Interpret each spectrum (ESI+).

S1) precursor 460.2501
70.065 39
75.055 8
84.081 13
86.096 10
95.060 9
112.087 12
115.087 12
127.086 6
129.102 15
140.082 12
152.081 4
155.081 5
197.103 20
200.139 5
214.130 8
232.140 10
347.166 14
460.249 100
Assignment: Ion C18H34N7O7+, likely [M+H]+ of C18H33N7O7; structure open. It comes off at 106 s.
Peak formulas, by exact mass: 70.065 C4H8N+ | 75.055 C2H7N2O+ | 84.081 C5H10N+ | 86.096 C5H12N+ | 95.060 C5H7N2+ | 112.087 C5H10N3+ | 115.087 C5H11N2O+ | 127.086 C6H11N2O+ | 129.102 C6H13N2O+ | 140.082 C6H10N3O+ | 152.081 C7H10N3O+ | 155.081 C7H11N2O2+ | 197.103 C8H13N4O2+ | 200.139 C9H18N3O2+ | 214.130 C8H16N5O2+ | 232.140 C8H18N5O3+ | 347.166 C12H23N6O6+ | 460.249 C18H34N7O7+ precursor

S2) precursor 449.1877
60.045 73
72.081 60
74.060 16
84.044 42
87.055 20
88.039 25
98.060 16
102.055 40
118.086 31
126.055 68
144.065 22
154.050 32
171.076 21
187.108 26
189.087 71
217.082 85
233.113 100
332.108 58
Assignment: Ion C17H29N4O10+, likely [M+H]+ of C17H28N4O10; structure open. Likely class: Polypeptides. It comes off at 113 s.
Peak formulas, by exact mass: 60.045 C2H6NO+ | 72.081 C4H10N+ | 74.060 C3H8NO+ | 84.044 C4H6NO+ | 87.055 C3H7N2O+ | 88.039 C3H6NO2+ | 98.060 C5H8NO+ | 102.055 C4H8NO2+ | 118.086 C5H12NO2+ | 126.055 C6H8NO2+ | 144.065 C6H10NO3+ | 154.050 C7H8NO3+ | 171.076 C7H11N2O3+ | 187.108 C8H15N2O3+ | 189.087 C7H13N2O4+ | 217.082 C8H13N2O5+ | 233.113 C9H17N2O5+ | 332.108 C12H18N3O8+
Candidates for C17H28N4O10 [M+H]+, with the chance of each: CC(C)C(NC(=O)C(CC(=O)O)NC(=O)C(CCC(=O)O)NC(=O)C(N)CO)C(=O)O (in silico): 0.14 | not listed: 0.86

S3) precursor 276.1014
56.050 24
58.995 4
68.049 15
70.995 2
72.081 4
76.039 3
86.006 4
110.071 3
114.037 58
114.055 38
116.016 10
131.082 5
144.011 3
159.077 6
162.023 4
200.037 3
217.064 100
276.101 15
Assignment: Ion formula C10H18N3O4S+; adduct and structure open. Likely class: Carboxylic acids and derivatives. It comes off at 82 s.
Peak formulas, by exact mass: 56.050 C3H6N+ | 68.049 C4H6N+ | 72.081 C4H10N+ | 114.037 C5H8NS+ | 114.055 C5H8NO2+ | 116.016 C4H6NOS+ | 131.082 C5H11N2O2+ | 159.077 C6H11N2O3+ | 217.064 C8H13N2O3S+ loss of C2H5NO | 276.101 C10H18N3O4S+ precursor

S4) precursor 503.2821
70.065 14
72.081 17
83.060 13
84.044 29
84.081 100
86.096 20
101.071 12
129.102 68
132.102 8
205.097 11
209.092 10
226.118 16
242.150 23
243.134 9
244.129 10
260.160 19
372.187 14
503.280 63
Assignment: Ion C21H39N6O8+, likely [M+H]+ of C21H38N6O8; structure open. Likely class: Polypeptides. It comes off at 108 s.
Peak formulas, by exact mass: 70.065 C4H8N+ | 72.081 C4H10N+ | 83.060 C4H7N2+ | 84.044 C4H6NO+ | 84.081 C5H10N+ | 86.096 C5H12N+ | 101.071 C4H9N2O+ | 129.102 C6H13N2O+ | 132.102 C6H14NO2+ | 205.097 C11H13N2O2+ | 209.092 C10H13N2O3+ | 226.118 C10H16N3O3+ | 242.150 C11H20N3O3+ | 243.134 C11H19N2O4+ | 244.129 C10H18N3O4+ | 260.160 C11H22N3O4+ | 372.187 C15H26N5O6+ | 503.280 C21H39N6O8+ precursor
Candidates for C21H38N6O8 [M+H]+, with the chance of each: CC(C)CC(NC(=O)C(CCC(N)=O)NC(=O)C(CCCCN)NC(=O)C(N)CC(=O)O)C(=O)O (in silico): 0.12 | not listed: 0.88

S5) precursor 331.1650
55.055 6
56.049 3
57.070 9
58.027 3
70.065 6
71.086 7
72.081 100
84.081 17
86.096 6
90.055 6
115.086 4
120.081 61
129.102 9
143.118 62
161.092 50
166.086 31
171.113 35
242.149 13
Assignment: Ion formula C18H23N2O4+; adduct and structure open. Likely class: Carboxylic acids and derivatives. It comes off at 110 s.
Peak formulas, by exact mass: 55.055 C4H7+ | 57.070 C4H9+ | 70.065 C4H8N+ | 71.086 C5H11+ | 72.081 C4H10N+ | 84.081 C5H10N+ | 86.096 C5H12N+ | 90.055 C3H8NO2+ | 120.081 C8H10N+ | 129.102 C6H13N2O+ | 143.118 C7H15N2O+ | 161.092 C6H13N2O3+ | 166.086 C9H12NO2+ | 171.113 C8H15N2O2+
Candidates for C9H11NO2 [2M+H]+, with the chance of each: Phenylalanine, NC(Cc1ccccc1)C(=O)O: 0.23 | not listed: 0.77

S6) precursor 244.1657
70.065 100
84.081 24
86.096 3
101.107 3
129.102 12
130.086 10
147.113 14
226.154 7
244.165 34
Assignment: Ion formula C11H22N3O3+; adduct and structure open. Likely class: Carboxylic acids and derivatives. May be an in-source fragment. It comes off at 88 s.
Peak formulas, by exact mass: 70.065 C4H8N+ | 84.081 C5H10N+ | 129.102 C6H13N2O+ | 130.086 C6H12NO2+ | 147.113 C6H15N2O2+ loss of C5H7NO | 226.154 C11H20N3O2+ loss of H2O | 244.165 C11H22N3O3+ precursor

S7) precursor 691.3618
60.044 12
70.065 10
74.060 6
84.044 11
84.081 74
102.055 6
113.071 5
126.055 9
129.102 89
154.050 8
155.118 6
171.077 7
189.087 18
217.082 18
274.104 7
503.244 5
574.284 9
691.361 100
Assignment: Ion C28H51N8O12+, likely [M+H]+ of C28H50N8O12; structure open. Likely class: Carboxylic acids and derivatives. It comes off at 90 s.
Peak formulas, by exact mass: 60.044 C2H6NO+ | 70.065 C4H8N+ | 74.060 C3H8NO+ | 84.044 C4H6NO+ | 84.081 C5H10N+ | 102.055 C4H8NO2+ | 113.071 C5H9N2O+ | 126.055 C6H8NO2+ | 129.102 C6H13N2O+ | 154.050 C7H8NO3+ | 155.118 C8H15N2O+ | 171.077 C7H11N2O3+ | 189.087 C7H13N2O4+ | 217.082 C8H13N2O5+ | 503.244 C20H35N6O9+ | 691.361 C28H51N8O12+ precursor

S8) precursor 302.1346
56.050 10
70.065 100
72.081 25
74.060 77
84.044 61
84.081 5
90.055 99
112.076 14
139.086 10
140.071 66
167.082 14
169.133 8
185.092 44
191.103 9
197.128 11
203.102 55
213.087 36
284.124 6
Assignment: Ion formula C12H20N3O6+; adduct and structure open. It comes off at 78 s.
Peak formulas, by exact mass: 56.050 C3H6N+ | 70.065 C4H8N+ | 72.081 C4H10N+ | 74.060 C3H8NO+ | 84.044 C4H6NO+ | 84.081 C5H10N+ | 90.055 C3H8NO2+ | 112.076 C6H10NO+ | 139.086 C7H11N2O+ | 140.071 C7H10NO2+ | 167.082 C8H11N2O2+ | 169.133 C9H17N2O+ | 185.092 C8H13N2O3+ | 191.103 C7H15N2O4+ | 197.128 C10H17N2O2+ | 203.102 C8H15N2O4+ loss of C4H5NO2 | 213.087 C9H13N2O4+ loss of C3H7NO2 | 284.124 C12H18N3O5+ loss of H2O

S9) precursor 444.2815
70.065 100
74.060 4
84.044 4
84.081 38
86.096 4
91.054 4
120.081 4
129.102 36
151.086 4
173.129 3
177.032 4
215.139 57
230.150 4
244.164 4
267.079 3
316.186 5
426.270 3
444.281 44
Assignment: Ion C20H38N5O6+, likely [M+H]+ of C20H37N5O6; structure open. It comes off at 119 s.
Peak formulas, by exact mass: 70.065 C4H8N+ | 74.060 C3H8NO+ | 84.044 C4H6NO+ | 84.081 C5H10N+ | 86.096 C5H12N+ | 120.081 C8H10N+ | 129.102 C6H13N2O+ | 215.139 C10H19N2O3+ | 230.150 C10H20N3O3+ | 316.186 C14H26N3O5+ | 444.281 C20H38N5O6+ precursor
Candidates for C20H37N5O6 [M+H]+, with the chance of each: CC(C)C(NC(=O)C1CCCN1C(=O)C(NC(=O)C(N)CCCCN)C(C)O)C(=O)O (in silico): 0.17 | not listed: 0.83

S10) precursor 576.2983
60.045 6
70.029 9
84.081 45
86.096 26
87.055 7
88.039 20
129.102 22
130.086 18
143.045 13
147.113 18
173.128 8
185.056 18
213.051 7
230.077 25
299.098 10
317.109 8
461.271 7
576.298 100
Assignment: Ion C23H42N7O10+, likely [M+H]+ of C23H41N7O10; structure open. It comes off at 72 s.
Peak formulas, by exact mass: 60.045 C2H6NO+ | 70.029 C3H4NO+ | 84.081 C5H10N+ | 86.096 C5H12N+ | 87.055 C3H7N2O+ | 88.039 C3H6NO2+ | 129.102 C6H13N2O+ | 130.086 C6H12NO2+ | 143.045 C5H7N2O3+ | 147.113 C6H15N2O2+ | 173.128 C8H17N2O2+ | 185.056 C7H9N2O4+ | 213.051 C8H9N2O5+ | 230.077 C8H12N3O5+ | 317.109 C11H17N4O7+ | 461.271 C19H37N6O7+ | 576.298 C23H42N7O10+ precursor

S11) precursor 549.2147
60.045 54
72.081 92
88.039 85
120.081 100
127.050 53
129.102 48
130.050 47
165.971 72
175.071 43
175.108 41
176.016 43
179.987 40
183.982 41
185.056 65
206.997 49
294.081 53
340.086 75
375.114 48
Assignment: Ion C20H33N6O12+, likely [M+H]+ of C20H32N6O12; structure open. Likely class: Polypeptides. It comes off at 104 s.
Peak formulas, by exact mass: 60.045 C2H6NO+ | 72.081 C4H10N+ | 88.039 C3H6NO2+ | 120.081 C8H10N+ | 127.050 C5H7N2O2+ | 129.102 C6H13N2O+ | 130.050 C5H8NO3+ | 175.071 C6H11N2O4+ | 175.108 C7H15N2O3+ | 185.056 C7H9N2O4+ | 206.997 C2H7O11+ | 294.081 C10H16NO9+ | 375.114 C13H19N4O9+
Candidates for C20H32N6O12 [M+H]+, with the chance of each: CC(C)C(NC(=O)CNC(=O)C(CC(=O)O)NC(=O)CNC(=O)C(CO)NC(=O)C(N)CC(=O)O)C(=O)O (in silico): 0.06 | CC(C)C(NC(=O)CNC(=O)C(CC(=O)O)NC(=O)CNC(=O)C(CC(=O)O)NC(=O)C(N)CO)C(=O)O (in silico): 0.04 | not listed: 0.90

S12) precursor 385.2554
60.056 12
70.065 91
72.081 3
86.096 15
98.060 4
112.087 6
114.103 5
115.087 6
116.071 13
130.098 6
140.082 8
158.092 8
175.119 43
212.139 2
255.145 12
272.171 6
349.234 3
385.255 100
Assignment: Ion C17H33N6O4+, likely [M+H]+ of C17H32N6O4; structure open. Likely class: Polypeptides. It comes off at 91 s.
Peak formulas, by exact mass: 70.065 C4H8N+ | 86.096 C5H12N+ | 98.060 C5H8NO+ | 112.087 C5H10N3+ | 114.103 C5H12N3+ | 115.087 C5H11N2O+ | 116.071 C5H10NO2+ | 130.098 C5H12N3O+ | 140.082 C6H10N3O+ | 158.092 C6H12N3O2+ | 175.119 C6H15N4O2+ | 255.145 C11H19N4O3+ | 272.171 C11H22N5O3+ | 385.255 C17H33N6O4+ precursor
Candidates for C17H32N6O4 [M+H]+, with the chance of each: leucylprolylarginine, CC(C)CC(N)C(=O)N1CCCC1C(=O)NC(CCCN=C(N)N)C(=O)O: 0.18 | Ile-Pro-Arg, CCC(C)C(N)C(=O)N1CCCC1C(=O)NC(CCCN=C(N)N)C(=O)O: 0.12 | not listed: 0.70

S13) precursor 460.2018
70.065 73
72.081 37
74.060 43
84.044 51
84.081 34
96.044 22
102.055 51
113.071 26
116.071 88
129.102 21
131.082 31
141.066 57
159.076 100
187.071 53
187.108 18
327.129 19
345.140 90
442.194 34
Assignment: Ion C18H30N5O9+, likely [M+H]+ of C18H29N5O9; structure open. Likely class: Polypeptides. It comes off at 85 s.
Peak formulas, by exact mass: 70.065 C4H8N+ | 72.081 C4H10N+ | 74.060 C3H8NO+ | 84.044 C4H6NO+ | 84.081 C5H10N+ | 96.044 C5H6NO+ | 102.055 C4H8NO2+ | 113.071 C5H9N2O+ | 116.071 C5H10NO2+ | 129.102 C6H13N2O+ | 131.082 C5H11N2O2+ | 141.066 C6H9N2O2+ | 159.076 C6H11N2O3+ | 187.071 C7H11N2O4+ | 187.108 C8H15N2O3+ | 327.129 C13H19N4O6+ | 345.140 C13H21N4O7+ | 442.194 C18H28N5O8+ loss of H2O
Candidates for C18H29N5O9 [M+H]+, with the chance of each: CC(O)C(NC(=O)CNC(=O)C(CCC(=O)O)NC(=O)CN)C(=O)N1CCCC1C(=O)O (in silico): 0.12 | not listed: 0.88

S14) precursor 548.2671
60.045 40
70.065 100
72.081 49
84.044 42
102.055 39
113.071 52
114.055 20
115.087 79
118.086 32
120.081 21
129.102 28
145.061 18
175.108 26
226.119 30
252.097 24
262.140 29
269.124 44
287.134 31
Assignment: Ion C21H38N7O10+, likely [M+H]+ of C21H37N7O10; structure open. Likely class: Polypeptides. It comes off at 110 s.
Peak formulas, by exact mass: 60.045 C2H6NO+ | 70.065 C4H8N+ | 72.081 C4H10N+ | 84.044 C4H6NO+ | 102.055 C4H8NO2+ | 113.071 C5H9N2O+ | 114.055 C5H8NO2+ | 115.087 C5H11N2O+ | 118.086 C5H12NO2+ | 120.081 C8H10N+ | 129.102 C6H13N2O+ | 145.061 C5H9N2O3+ | 175.108 C7H15N2O3+ | 226.119 C10H16N3O3+ | 252.097 C11H14N3O4+
Candidates for C21H37N7O10 [M+H]+, with the chance of each: CC(C)C(NC(=O)CNC(=O)C(CO)NC(=O)C(CCCNC(N)=O)NC(=O)C(N)CCC(=O)O)C(=O)O (in silico): 0.12 | not listed: 0.88

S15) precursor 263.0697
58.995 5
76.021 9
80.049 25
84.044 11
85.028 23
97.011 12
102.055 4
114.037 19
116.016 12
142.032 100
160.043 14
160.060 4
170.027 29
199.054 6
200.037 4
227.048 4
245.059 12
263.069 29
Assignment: Ion formula C9H15N2O5S+; adduct and structure open. Likely class: Carboxylic acids and derivatives. It comes off at 92 s.
Peak formulas, by exact mass: 58.995 C2H3S+ | 76.021 C2H6NS+ | 80.049 C5H6N+ | 84.044 C4H6NO+ | 85.028 C4H5O2+ | 97.011 C5H5S+ | 114.037 C5H8NS+ | 116.016 C4H6NOS+ | 142.032 C6H8NOS+ | 160.043 C6H10NO2S+ | 170.027 C7H8NO2S+ loss of C2H7NO3 | 199.054 C8H11N2O2S+ loss of CH2O2 + H2O | 227.048 C9H11N2O3S+ loss of 2 H2O | 245.059 C9H13N2O4S+ loss of H2O | 263.069 C9H15N2O5S+ precursor
Candidates for C9H16N2O6S [M+H-H2O]+, with the chance of each: O=C(O)CCC(O)NC(CS)C(=O)NCC(=O)O (in silico): 0.16 | not listed: 0.84

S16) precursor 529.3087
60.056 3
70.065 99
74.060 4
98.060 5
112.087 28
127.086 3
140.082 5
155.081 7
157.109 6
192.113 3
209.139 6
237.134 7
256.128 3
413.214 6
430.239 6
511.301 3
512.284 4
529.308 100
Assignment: Ion C22H41N8O7+, likely [M+H]+ of C22H40N8O7; structure open. Likely class: Polypeptides. It comes off at 104 s.
Peak formulas, by exact mass: 70.065 C4H8N+ | 74.060 C3H8NO+ | 98.060 C5H8NO+ | 112.087 C5H10N3+ | 140.082 C6H10N3O+ | 155.081 C7H11N2O2+ | 157.109 C6H13N4O+ | 209.139 C10H17N4O+ | 413.214 C17H29N6O6+ | 430.239 C17H32N7O6+ loss of C5H9NO | 512.284 C22H38N7O7+ loss of NH3 | 529.308 C22H41N8O7+ precursor
Candidates for C22H40N8O7 [M+H]+, with the chance of each: CC(C)C(NC(=O)C(NC(=O)CNC(=O)C1CCCN1C(=O)C(N)CCCNC(=N)N)C(C)O)C(=O)O (in silico): 0.11 | not listed: 0.89

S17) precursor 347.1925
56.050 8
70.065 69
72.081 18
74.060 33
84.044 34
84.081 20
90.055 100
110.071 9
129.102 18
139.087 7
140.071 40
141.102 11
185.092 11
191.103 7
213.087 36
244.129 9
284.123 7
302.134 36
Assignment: Ion formula C14H27N4O6+; adduct and structure open. It comes off at 80 s.
Peak formulas, by exact mass: 56.050 C3H6N+ | 70.065 C4H8N+ | 72.081 C4H10N+ | 74.060 C3H8NO+ | 84.044 C4H6NO+ | 84.081 C5H10N+ | 90.055 C3H8NO2+ | 110.071 C5H8N3+ | 129.102 C6H13N2O+ | 139.087 C7H11N2O+ | 140.071 C7H10NO2+ | 141.102 C7H13N2O+ | 185.092 C8H13N2O3+ | 191.103 C7H15N2O4+ | 213.087 C9H13N2O4+ | 244.129 C10H18N3O4+ | 302.134 C12H20N3O6+ loss of C2H7N

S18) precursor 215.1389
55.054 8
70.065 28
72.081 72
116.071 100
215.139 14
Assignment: Ion formula C10H19N2O3+; adduct and structure open. Likely class: Carboxylic acids and derivatives. May be an in-source fragment. It comes off at 109 s.
Peak formulas, by exact mass: 55.054 C4H7+ | 70.065 C4H8N+ | 72.081 C4H10N+ | 116.071 C5H10NO2+ loss of C5H9NO | 215.139 C10H19N2O3+ precursor

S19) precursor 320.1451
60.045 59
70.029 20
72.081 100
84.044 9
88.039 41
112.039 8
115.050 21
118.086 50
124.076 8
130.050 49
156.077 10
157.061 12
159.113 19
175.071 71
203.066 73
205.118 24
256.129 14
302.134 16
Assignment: Ion C12H22N3O7+, likely [M+H]+ of C12H21N3O7; structure open. Likely class: Polypeptides. It comes off at 77 s.
Peak formulas, by exact mass: 60.045 C2H6NO+ | 70.029 C3H4NO+ | 72.081 C4H10N+ | 84.044 C4H6NO+ | 88.039 C3H6NO2+ | 112.039 C5H6NO2+ | 115.050 C4H7N2O2+ | 118.086 C5H12NO2+ | 124.076 C7H10NO+ | 130.050 C5H8NO3+ | 156.077 C6H10N3O2+ | 157.061 C6H9N2O3+ | 159.113 C7H15N2O2+ | 175.071 C6H11N2O4+ | 203.066 C7H11N2O5+ | 205.118 C8H17N2O4+ | 256.129 C11H18N3O4+ loss of CH2O2 + H2O | 302.134 C12H20N3O6+ loss of H2O
Candidates for C12H21N3O7 [M+H]+, with the chance of each: Asp-Ser-Val, CC(C)C(NC(=O)C(CO)NC(=O)C(N)CC(=O)O)C(=O)O: 0.44 | not listed: 0.56

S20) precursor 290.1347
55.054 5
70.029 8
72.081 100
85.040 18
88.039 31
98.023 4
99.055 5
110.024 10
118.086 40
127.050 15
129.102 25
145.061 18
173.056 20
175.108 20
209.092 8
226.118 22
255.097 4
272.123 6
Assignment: Ion C11H20N3O6+, likely [M+H]+ of C11H19N3O6; structure open. Likely class: Polypeptides. It comes off at 86 s.
Peak formulas, by exact mass: 55.054 C4H7+ | 70.029 C3H4NO+ | 72.081 C4H10N+ | 85.040 C3H5N2O+ | 88.039 C3H6NO2+ | 98.023 C4H4NO2+ | 99.055 C4H7N2O+ | 110.024 C5H4NO2+ | 118.086 C5H12NO2+ | 127.050 C5H7N2O2+ | 129.102 C6H13N2O+ | 145.061 C5H9N2O3+ | 173.056 C6H9N2O4+ | 175.108 C7H15N2O3+ | 209.092 C10H13N2O3+ loss of CH7NO3 | 226.118 C10H16N3O3+ loss of CH2O2 + H2O | 255.097 C11H15N2O5+ loss of H2O + NH3 | 272.123 C11H18N3O5+ loss of H2O
Candidates for C11H19N3O6 [M+H]+, with the chance of each: Asp-Gly-Val, CC(C)C(NC(=O)CNC(=O)C(N)CC(=O)O)C(=O)O: 0.43 | not listed: 0.57

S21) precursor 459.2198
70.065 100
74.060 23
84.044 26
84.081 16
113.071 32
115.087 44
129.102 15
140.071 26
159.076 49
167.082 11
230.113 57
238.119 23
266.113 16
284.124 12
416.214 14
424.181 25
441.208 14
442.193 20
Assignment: Ion formula C18H31N6O8+; adduct and structure open. Likely class: Polypeptides. It comes off at 78 s.
Peak formulas, by exact mass: 70.065 C4H8N+ | 74.060 C3H8NO+ | 84.044 C4H6NO+ | 84.081 C5H10N+ | 113.071 C5H9N2O+ | 115.087 C5H11N2O+ | 129.102 C6H13N2O+ | 140.071 C7H10NO2+ | 159.076 C6H11N2O3+ | 167.082 C8H11N2O2+ | 230.113 C9H16N3O4+ | 238.119 C11H16N3O3+ | 266.113 C12H16N3O4+ | 284.124 C12H18N3O5+ | 416.214 C17H30N5O7+ loss of HNCO | 424.181 C18H26N5O7+ loss of H2O + NH3 | 441.208 C18H29N6O7+ loss of H2O | 442.193 C18H28N5O8+ loss of NH3

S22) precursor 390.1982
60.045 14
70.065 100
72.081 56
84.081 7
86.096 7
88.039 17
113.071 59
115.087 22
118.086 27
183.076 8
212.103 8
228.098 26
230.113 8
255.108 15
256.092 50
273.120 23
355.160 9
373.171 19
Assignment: Ion C15H28N5O7+, likely [M+H]+ of C15H27N5O7; structure open. Likely class: Carboxylic acids and derivatives. It comes off at 88 s.
Peak formulas, by exact mass: 60.045 C2H6NO+ | 70.065 C4H8N+ | 72.081 C4H10N+ | 84.081 C5H10N+ | 86.096 C5H12N+ | 88.039 C3H6NO2+ | 113.071 C5H9N2O+ | 115.087 C5H11N2O+ | 118.086 C5H12NO2+ | 183.076 C8H11N2O3+ | 212.103 C9H14N3O3+ | 228.098 C9H14N3O4+ | 230.113 C9H16N3O4+ | 255.108 C10H15N4O4+ | 256.092 C10H14N3O5+ | 273.120 C10H17N4O5+ | 355.160 C15H23N4O6+ loss of H2O + NH3 | 373.171 C15H25N4O7+ loss of NH3
Candidates for C15H27N5O7 [M+H]+, with the chance of each: CC(C)C(NC(=O)C(CCCNC(N)=O)NC(=O)C(N)CC(=O)O)C(=O)O (in silico): 0.12 | not listed: 0.88

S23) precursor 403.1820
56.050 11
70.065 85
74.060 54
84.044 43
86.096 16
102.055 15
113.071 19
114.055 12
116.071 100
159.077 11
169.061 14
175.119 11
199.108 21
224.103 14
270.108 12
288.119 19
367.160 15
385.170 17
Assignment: Ion C16H27N4O8+, likely [M+H]+ of C16H26N4O8; structure open. It comes off at 80 s.
Peak formulas, by exact mass: 56.050 C3H6N+ | 70.065 C4H8N+ | 74.060 C3H8NO+ | 84.044 C4H6NO+ | 86.096 C5H12N+ | 102.055 C4H8NO2+ | 113.071 C5H9N2O+ | 114.055 C5H8NO2+ | 116.071 C5H10NO2+ | 159.077 C6H11N2O3+ | 169.061 C7H9N2O3+ | 175.119 C6H15N4O2+ | 199.108 C9H15N2O3+ | 224.103 C10H14N3O3+ | 270.108 C11H16N3O5+ | 288.119 C11H18N3O6+ | 367.160 C16H23N4O6+ loss of 2 H2O | 385.170 C16H25N4O7+ loss of H2O
Candidates for C16H26N4O8 [M+H]+, with the chance of each: CC(O)C(NC(=O)CNC(=O)C(N)CCC(=O)O)C(=O)N1CCCC1C(=O)O (in silico): 0.18 | not listed: 0.82

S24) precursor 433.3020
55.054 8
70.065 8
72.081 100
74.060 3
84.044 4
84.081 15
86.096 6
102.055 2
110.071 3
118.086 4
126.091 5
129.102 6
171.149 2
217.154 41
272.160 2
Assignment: Ion formula C20H41N4O6+; adduct and structure open. Likely class: Carboxylic acids and derivatives. It comes off at 93 s.
Peak formulas, by exact mass: 55.054 C4H7+ | 70.065 C4H8N+ | 72.081 C4H10N+ | 84.081 C5H10N+ | 86.096 C5H12N+ | 126.091 C7H12NO+ | 129.102 C6H13N2O+ | 217.154 C10H21N2O3+
Candidates for C10H20N2O3 [2M+H]+, with the chance of each: Valylvaline, CC(C)C(N)C(=O)NC(C(=O)O)C(C)C: 0.30 | 2-(2-aminopentanoylamino)-3-methylbutanoic acid, CCCC(N)C(=O)NC(C(=O)O)C(C)C: 0.05 | not listed: 0.65

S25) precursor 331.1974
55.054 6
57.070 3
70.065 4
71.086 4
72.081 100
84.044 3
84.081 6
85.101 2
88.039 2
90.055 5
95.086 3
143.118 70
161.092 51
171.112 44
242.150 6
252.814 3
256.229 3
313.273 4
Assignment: Ion C14H27N4O5+, likely [M+H]+ of C14H26N4O5; structure open. Likely class: Polypeptides. It comes off at 116 s.
Peak formulas, by exact mass: 55.054 C4H7+ | 70.065 C4H8N+ | 71.086 C5H11+ | 72.081 C4H10N+ | 84.081 C5H10N+ | 90.055 C3H8NO2+ | 143.118 C7H15N2O+ | 161.092 C6H13N2O3+ | 171.112 C8H15N2O2+ | 242.150 C11H20N3O3+ loss of C3H7NO2
Candidates for C14H26N4O5 [M+H]+, with the chance of each: CC(N)C(=O)NC(C(=O)NC(C)C(=O)NC(C)C(=O)O)C(C)C (in silico): 0.20 | CC(NC(=O)C(C)NC(=O)C(C)NC(=O)C(N)C(C)C)C(=O)O (in silico): 0.03 | not listed: 0.77

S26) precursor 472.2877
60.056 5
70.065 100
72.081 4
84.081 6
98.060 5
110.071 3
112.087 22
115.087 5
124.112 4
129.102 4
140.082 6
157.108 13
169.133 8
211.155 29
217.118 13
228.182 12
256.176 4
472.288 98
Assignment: Ion formula C20H38N7O6+; adduct and structure open. Likely class: Carboxylic acids and derivatives. It comes off at 93 s.
Peak formulas, by exact mass: 70.065 C4H8N+ | 72.081 C4H10N+ | 84.081 C5H10N+ | 98.060 C5H8NO+ | 112.087 C5H10N3+ | 115.087 C5H11N2O+ | 124.112 C8H14N+ | 129.102 C6H13N2O+ | 140.082 C6H10N3O+ | 157.108 C6H13N4O+ | 169.133 C9H17N2O+ | 211.155 C10H19N4O+ | 217.118 C9H17N2O4+ | 228.182 C10H22N5O+ | 472.288 C20H38N7O6+ precursor

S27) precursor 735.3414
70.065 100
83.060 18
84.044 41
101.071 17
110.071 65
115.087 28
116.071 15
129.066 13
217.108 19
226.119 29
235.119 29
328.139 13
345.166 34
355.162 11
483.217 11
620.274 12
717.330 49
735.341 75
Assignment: Formula only (level 4): C39H47FN4O9, [M+H]+. It comes off at 74 s.
Peak formulas, by exact mass: 70.065 C4H8N+ | 83.060 C4H7N2+ | 84.044 C4H6NO+ | 101.071 C4H9N2O+ | 110.071 C5H8N3+ | 115.087 C5H11N2O+ | 116.071 C5H10NO2+ | 129.066 C5H9N2O2+ | 217.108 C11H13N4O+ | 226.119 C10H16N3O3+ | 235.119 C11H15N4O2+ | 717.330 C39H46FN4O8+ loss of H2O | 735.341 C39H48FN4O9+ precursor

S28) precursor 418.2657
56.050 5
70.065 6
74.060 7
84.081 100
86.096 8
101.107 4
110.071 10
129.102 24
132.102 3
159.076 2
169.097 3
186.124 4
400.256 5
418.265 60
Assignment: Ion C18H36N5O6+, likely [M+H]+ of C18H35N5O6; structure open. Likely class: Polypeptides. It comes off at 104 s.
Peak formulas, by exact mass: 56.050 C3H6N+ | 70.065 C4H8N+ | 74.060 C3H8NO+ | 84.081 C5H10N+ | 86.096 C5H12N+ | 110.071 C5H8N3+ | 129.102 C6H13N2O+ | 186.124 C8H16N3O2+ | 400.256 C18H34N5O5+ loss of H2O | 418.265 C18H36N5O6+ precursor
Candidates for C18H35N5O6 [M+H]+, with the chance of each: CC(C)CC(NC(=O)C(NC(=O)CNC(=O)C(N)CCCCN)C(C)O)C(=O)O (in silico): 0.07 | CCC(C)C(NC(=O)C(NC(=O)CNC(=O)C(N)CCCCN)C(C)O)C(=O)O (in silico): 0.03 | not listed: 0.90

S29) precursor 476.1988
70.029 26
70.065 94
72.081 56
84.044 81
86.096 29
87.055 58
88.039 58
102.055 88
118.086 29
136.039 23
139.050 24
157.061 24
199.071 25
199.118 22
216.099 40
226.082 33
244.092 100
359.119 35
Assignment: Ion C18H30N5O10+, likely [M+H]+ of C18H29N5O10; structure open. Likely class: Polypeptides. It comes off at 124 s.
Peak formulas, by exact mass: 70.029 C3H4NO+ | 70.065 C4H8N+ | 72.081 C4H10N+ | 84.044 C4H6NO+ | 86.096 C5H12N+ | 87.055 C3H7N2O+ | 88.039 C3H6NO2+ | 102.055 C4H8NO2+ | 118.086 C5H12NO2+ | 136.039 C7H6NO2+ | 139.050 C6H7N2O2+ | 157.061 C6H9N2O3+ | 199.071 C8H11N2O4+ | 199.118 C8H15N4O2+ | 216.099 C8H14N3O4+ | 226.082 C9H12N3O4+ | 244.092 C9H14N3O5+ | 359.119 C13H19N4O8+
Candidates for C18H29N5O10 [M+H]+, with the chance of each: CC(C)C(NC(=O)C(CC(=O)O)NC(=O)C(CCC(=O)O)NC(=O)C(N)CC(N)=O)C(=O)O (in silico): 0.15 | not listed: 0.85

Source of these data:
Source: Homo sapiens
Mass spectrometer: Q Exactive
Clinical group: cystic fibrosis
Treatment: before Trikafta
Dataset: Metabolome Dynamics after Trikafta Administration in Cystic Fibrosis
Keywords: Cystic fibrosis, TRIKAFTA
MassIVE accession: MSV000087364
